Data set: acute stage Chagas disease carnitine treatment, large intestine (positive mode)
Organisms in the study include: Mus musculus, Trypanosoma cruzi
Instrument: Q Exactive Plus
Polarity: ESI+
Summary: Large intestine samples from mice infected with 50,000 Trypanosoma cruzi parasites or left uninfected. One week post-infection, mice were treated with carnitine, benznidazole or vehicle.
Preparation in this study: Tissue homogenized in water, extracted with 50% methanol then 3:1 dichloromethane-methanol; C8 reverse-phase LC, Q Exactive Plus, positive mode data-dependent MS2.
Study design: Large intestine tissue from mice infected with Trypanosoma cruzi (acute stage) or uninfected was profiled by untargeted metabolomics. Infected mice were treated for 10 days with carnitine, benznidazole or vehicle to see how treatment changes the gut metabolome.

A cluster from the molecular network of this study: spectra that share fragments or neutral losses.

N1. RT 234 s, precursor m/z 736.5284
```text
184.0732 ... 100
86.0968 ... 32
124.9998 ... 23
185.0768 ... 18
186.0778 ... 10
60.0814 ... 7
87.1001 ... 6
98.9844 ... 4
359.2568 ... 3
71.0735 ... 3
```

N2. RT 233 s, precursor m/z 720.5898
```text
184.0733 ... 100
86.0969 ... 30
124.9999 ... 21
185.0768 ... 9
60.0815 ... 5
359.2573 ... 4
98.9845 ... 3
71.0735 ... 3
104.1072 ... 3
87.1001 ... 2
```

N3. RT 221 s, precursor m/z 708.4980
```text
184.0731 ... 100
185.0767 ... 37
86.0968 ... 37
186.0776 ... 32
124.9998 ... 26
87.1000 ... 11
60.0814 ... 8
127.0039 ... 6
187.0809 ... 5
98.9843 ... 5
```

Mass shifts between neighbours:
N3 to N2: +12.0919, +H12
N3 to N1: +28.0304, +C2H4

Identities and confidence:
N2: Lipid: PC O-32:0 (C40H82NO7P, [M+H]+).
N3: [M+H]+ of PC O-32:6, C40H70NO7P (rule-based lipid annotation).
N1: Lipid: PC O-34:6 (C42H74NO7P, [M+H]+).
